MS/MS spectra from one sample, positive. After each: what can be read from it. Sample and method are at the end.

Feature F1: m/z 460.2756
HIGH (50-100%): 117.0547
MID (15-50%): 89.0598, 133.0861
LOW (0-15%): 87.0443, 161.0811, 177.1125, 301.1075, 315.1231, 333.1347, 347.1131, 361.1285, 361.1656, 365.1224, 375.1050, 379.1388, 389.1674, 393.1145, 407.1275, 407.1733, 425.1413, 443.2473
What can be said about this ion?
Ion C19H42NO11+, likely [M+NH4]+ of C19H38O11; structure open. Likely class: Carboxylic acids and derivatives. Confidence 1.00. It comes off at 4.5 min.
Structure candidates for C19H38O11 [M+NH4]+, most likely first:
  COC(=O)COCCOCCOCCOCCOCCOCCOCCOCCO, p=0.23
  O=C(O)CCOCCOCCOCCOCCOCCOCCOCCOCCO, p=0.07
  not listed, p=0.70

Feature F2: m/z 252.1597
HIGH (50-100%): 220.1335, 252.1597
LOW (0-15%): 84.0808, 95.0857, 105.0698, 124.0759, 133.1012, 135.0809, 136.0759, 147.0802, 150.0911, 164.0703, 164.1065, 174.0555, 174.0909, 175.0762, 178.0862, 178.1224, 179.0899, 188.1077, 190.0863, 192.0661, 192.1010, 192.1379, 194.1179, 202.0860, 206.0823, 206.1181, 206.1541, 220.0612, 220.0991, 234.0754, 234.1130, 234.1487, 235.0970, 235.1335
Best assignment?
Main product ions: 234.1487 C14H20NO2+, 220.1335 C13H18NO2+. Composition C14H22NO3+; not identified further. Confidence 0.98. It comes off at 4.5 min.

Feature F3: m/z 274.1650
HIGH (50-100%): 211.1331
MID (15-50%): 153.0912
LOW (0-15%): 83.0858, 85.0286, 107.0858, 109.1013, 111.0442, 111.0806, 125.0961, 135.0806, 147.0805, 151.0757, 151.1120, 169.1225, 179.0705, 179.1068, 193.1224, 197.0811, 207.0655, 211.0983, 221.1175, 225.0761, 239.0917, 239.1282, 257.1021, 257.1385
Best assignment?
Assigned ions: 211.1331 C12H19O3+, 169.1225 C10H17O2+, 153.0912 C9H13O2+. Ion C13H24NO5+, likely [M+NH4]+ of C13H20O5; structure open. Confidence 0.96. It comes off at 4.5 min.

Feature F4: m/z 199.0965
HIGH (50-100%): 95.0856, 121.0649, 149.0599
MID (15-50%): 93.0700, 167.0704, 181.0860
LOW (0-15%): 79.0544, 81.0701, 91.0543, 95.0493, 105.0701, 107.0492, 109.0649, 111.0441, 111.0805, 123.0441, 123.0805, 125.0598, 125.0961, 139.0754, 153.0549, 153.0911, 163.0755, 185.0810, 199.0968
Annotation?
Assigned ions: 149.0599 C9H9O2+, 121.0649 C8H9O+, 95.0856 C7H11+, 93.0700 C7H9+. Ion C10H15O4+, likely [M+H]+ of C10H14O4; structure open. Confidence 0.91. It comes off at 4.6 min.

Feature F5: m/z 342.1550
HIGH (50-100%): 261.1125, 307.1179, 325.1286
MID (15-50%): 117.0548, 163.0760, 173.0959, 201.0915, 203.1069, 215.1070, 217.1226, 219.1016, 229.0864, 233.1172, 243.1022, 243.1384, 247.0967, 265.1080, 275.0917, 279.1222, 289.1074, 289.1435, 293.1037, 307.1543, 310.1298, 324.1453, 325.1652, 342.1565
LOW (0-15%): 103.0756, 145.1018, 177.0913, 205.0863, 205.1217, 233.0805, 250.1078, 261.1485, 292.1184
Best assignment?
Composition C16H24NO7+; not identified further. Confidence 1.00. It comes off at 4.5 min.

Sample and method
Source given for the study: Ocean Environmental Samples
Mass spectrometer: Q Exactive
Sample metadata: method: Q Exactive LC-MS
Study: 220420 PlumesBlooms EnvMetabOrbi
Accession: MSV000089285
